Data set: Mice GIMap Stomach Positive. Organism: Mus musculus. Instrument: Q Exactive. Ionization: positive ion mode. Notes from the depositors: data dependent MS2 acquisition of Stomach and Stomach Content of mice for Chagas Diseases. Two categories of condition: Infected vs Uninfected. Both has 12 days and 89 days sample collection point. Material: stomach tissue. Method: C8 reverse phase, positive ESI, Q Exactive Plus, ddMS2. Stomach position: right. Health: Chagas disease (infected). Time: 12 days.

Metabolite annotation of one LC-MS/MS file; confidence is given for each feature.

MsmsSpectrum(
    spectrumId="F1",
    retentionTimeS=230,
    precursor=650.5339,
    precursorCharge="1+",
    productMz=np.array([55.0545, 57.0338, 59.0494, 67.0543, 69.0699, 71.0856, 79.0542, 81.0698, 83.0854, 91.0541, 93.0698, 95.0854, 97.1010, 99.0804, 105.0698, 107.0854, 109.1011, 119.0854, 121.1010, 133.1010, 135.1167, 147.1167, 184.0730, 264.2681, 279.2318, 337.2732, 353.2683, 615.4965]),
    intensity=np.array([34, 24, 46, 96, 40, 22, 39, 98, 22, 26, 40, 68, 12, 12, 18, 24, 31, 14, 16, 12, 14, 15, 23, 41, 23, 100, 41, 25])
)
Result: Ion formula C39H72NO6+; adduct and structure open. Class: Glycerolipids.
Peak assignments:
  55.0545 = C4H7+
  57.0338 = C3H5O+
  59.0494 = C3H7O+
  67.0543 = C5H7+
  69.0699 = C5H9+
  71.0856 = C5H11+
  79.0542 = C6H7+
  81.0698 = C6H9+
  83.0854 = C6H11+
  91.0541 = C7H7+
  93.0698 = C7H9+
  95.0854 = C7H11+
  97.1010 = C7H13+
  99.0804 = C6H11O+
  105.0698 = C8H9+
  107.0854 = C8H11+
  109.1011 = C8H13+
  119.0854 = C9H11+
  121.1010 = C9H13+
  133.1010 = C10H13+
  135.1167 = C10H15+
  147.1167 = C11H15+
  184.0730 = C9H12O4+•
  264.2681 = C18H34N+
  279.2318 = C18H31O2+
  337.2732 = C21H37O3+
  353.2683 = C21H37O4+
  615.4965 = C39H67O5+

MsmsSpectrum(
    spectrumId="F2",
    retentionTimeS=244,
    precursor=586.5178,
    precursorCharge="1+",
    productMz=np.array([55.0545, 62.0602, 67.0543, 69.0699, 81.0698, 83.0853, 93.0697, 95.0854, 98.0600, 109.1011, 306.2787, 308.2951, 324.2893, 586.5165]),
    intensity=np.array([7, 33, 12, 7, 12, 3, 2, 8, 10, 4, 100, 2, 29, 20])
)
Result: Ion formula C38H68NO3+; adduct and structure open. Class: Fatty Acyls.
Peak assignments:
  55.0545 = C4H7+
  62.0602 = C2H8NO+
  67.0543 = C5H7+
  69.0699 = C5H9+
  81.0698 = C6H9+
  95.0854 = C7H11+
  98.0600 = C5H8NO+
  306.2787 = C20H36NO+
  324.2893 = C20H38NO2+
  586.5165 = C38H68NO3+ (precursor)

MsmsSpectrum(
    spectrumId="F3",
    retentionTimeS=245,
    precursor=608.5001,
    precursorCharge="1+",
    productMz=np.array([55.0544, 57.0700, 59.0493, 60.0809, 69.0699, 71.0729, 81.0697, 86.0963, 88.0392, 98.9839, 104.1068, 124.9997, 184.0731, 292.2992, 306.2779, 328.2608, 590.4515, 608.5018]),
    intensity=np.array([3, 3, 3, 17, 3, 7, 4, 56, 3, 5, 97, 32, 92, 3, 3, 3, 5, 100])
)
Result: [M+H]+ of LPC O-25:0, C33H70NO6P.
Peak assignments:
  60.0809 = C3H10N+
  81.0697 = C6H9+
  86.0963 = C5H12N+
  98.9839 = H4O4P+
  104.1068 = C5H14NO+
  124.9997 = C2H6O4P+
  184.0731 = C5H15NO4P+
  608.5018 = C33H71NO6P+ (precursor)

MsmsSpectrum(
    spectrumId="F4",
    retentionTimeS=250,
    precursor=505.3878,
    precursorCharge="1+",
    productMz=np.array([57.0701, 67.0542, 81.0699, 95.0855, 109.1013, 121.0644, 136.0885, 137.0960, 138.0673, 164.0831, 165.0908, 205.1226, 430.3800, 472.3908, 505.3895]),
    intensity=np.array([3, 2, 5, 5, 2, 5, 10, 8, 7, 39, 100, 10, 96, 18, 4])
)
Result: Tentative composition C31H53O5+.
Peak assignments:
  81.0699 = C6H9+
  95.0855 = C7H11+
  121.0644 = C8H9O+
  137.0960 = C9H13O+
  164.0831 = C10H12O2+•
  165.0908 = C10H13O2+
  205.1226 = C13H17O2+
  430.3800 = C29H50O2+•
  505.3895 = C31H53O5+ (precursor)

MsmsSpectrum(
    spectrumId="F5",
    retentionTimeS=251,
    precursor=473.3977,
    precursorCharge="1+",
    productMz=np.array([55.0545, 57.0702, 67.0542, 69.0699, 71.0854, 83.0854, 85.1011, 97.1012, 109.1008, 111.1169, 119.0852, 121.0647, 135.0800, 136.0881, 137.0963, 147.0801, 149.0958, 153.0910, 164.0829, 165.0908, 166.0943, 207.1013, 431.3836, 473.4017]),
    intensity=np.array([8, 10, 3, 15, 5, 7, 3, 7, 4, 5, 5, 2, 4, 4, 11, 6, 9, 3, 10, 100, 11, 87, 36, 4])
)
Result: Level 2: alpha-TOCHOPHERYL ACETATE | C31H52O3 | [M+H]+ | C(CCC(C)CCCC(C)C)C(C)CCCC1(C)CCc2c(C)c(OC(C)=O)c(C)c(C)c2O1 The spectrum does not place double bonds or branches. (Lipids and lipid-like molecules > Prenol lipids).
Peak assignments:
  55.0545 = C4H7+
  57.0702 = C4H9+
  67.0542 = C5H7+
  69.0699 = C5H9+
  71.0854 = C5H11+
  83.0854 = C6H11+
  85.1011 = C6H13+
  97.1012 = C7H13+
  109.1008 = C8H13+
  111.1169 = C8H15+
  119.0852 = C9H11+
  135.0800 = C9H11O+
  137.0963 = C9H13O+
  147.0801 = C10H11O+
  149.0958 = C10H13O+
  153.0910 = C9H13O2+
  165.0908 = C10H13O2+
  207.1013 = C12H15O3+
  473.4017 = C31H53O3+ (precursor)

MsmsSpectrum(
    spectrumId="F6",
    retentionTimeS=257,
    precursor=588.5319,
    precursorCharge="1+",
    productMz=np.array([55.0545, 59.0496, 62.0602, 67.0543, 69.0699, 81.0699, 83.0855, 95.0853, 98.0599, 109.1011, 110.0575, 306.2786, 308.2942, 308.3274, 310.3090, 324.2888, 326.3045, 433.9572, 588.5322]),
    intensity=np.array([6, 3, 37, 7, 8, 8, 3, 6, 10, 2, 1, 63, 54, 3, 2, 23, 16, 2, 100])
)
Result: C38H70NO3+; most likely C38H69NO3 as [M+H]+. No structure assigned. Class: Fatty Acyls.
Chance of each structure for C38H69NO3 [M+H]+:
  CCCCCC=CCC=CCCCCCCCC(=O)NCCOC(=O)CCCCCCCC=CCCCCCCCC (in silico) (0.19)
  not listed (0.81)
Peak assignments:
  55.0545 = C4H7+
  59.0496 = C3H7O+
  62.0602 = C2H8NO+
  67.0543 = C5H7+
  69.0699 = C5H9+
  81.0699 = C6H9+
  83.0855 = C6H11+
  95.0853 = C7H11+
  98.0599 = C5H8NO+
  306.2786 = C20H36NO+
  308.2942 = C20H38NO+
  324.2888 = C20H38NO2+
  326.3045 = C20H40NO2+
  588.5322 = C38H70NO3+ (precursor)

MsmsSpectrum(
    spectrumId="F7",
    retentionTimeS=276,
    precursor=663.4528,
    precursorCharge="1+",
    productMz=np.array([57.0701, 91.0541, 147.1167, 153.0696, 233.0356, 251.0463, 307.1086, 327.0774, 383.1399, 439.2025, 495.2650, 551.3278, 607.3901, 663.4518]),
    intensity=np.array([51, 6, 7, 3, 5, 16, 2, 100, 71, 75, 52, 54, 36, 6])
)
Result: No annotation.

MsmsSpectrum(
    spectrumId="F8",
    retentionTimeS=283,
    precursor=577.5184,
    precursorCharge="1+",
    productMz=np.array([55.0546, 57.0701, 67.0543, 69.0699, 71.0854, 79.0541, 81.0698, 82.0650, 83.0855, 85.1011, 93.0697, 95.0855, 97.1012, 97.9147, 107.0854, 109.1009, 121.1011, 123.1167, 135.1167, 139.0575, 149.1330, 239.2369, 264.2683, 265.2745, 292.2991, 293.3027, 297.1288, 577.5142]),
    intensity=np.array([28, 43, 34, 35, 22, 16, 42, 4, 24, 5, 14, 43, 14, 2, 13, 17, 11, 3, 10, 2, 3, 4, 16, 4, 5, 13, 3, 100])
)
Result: Not annotated.

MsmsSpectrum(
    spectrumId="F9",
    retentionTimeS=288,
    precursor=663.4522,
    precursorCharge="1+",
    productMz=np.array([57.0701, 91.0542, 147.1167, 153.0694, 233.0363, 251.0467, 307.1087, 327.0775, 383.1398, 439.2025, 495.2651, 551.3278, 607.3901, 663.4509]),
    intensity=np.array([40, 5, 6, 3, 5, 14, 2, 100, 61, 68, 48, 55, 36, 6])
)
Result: No annotation.

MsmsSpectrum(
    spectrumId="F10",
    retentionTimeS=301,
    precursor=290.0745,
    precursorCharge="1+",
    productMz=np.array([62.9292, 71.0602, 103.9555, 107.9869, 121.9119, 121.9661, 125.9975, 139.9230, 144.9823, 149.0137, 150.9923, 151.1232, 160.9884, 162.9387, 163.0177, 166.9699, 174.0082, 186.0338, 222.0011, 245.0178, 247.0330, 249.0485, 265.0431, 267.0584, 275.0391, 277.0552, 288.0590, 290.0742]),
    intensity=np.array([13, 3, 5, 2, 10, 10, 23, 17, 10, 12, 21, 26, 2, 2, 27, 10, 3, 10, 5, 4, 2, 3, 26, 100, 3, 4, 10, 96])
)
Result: No confident match or formula.

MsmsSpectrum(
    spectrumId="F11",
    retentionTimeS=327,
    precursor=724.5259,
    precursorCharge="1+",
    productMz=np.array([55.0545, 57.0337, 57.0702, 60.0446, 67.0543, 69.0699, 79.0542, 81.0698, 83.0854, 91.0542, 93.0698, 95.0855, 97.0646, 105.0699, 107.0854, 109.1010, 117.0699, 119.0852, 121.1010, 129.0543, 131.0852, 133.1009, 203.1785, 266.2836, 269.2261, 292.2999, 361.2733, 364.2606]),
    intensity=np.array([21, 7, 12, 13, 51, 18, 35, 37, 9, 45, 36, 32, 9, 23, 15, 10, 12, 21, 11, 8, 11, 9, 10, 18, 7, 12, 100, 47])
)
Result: [M+H]+ of PE O-36:5, C41H74NO7P.
Peak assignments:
  55.0545 = C4H7+
  57.0337 = C3H5O+
  57.0702 = C4H9+
  60.0446 = C2H6NO+
  67.0543 = C5H7+
  69.0699 = C5H9+
  79.0542 = C6H7+
  81.0698 = C6H9+
  83.0854 = C6H11+
  91.0542 = C7H7+
  93.0698 = C7H9+
  95.0855 = C7H11+
  97.0646 = C6H9O+
  105.0699 = C8H9+
  107.0854 = C8H11+
  109.1010 = C8H13+
  117.0699 = C9H9+
  119.0852 = C9H11+
  121.1010 = C9H13+
  129.0543 = C6H9O3+
  131.0852 = C10H11+
  133.1009 = C10H13+
  203.1785 = C15H23+
  266.2836 = C18H36N+
  269.2261 = C20H29+
  292.2999 = C20H38N+
  361.2733 = C23H37O3+
  364.2606 = C18H39NO4P+
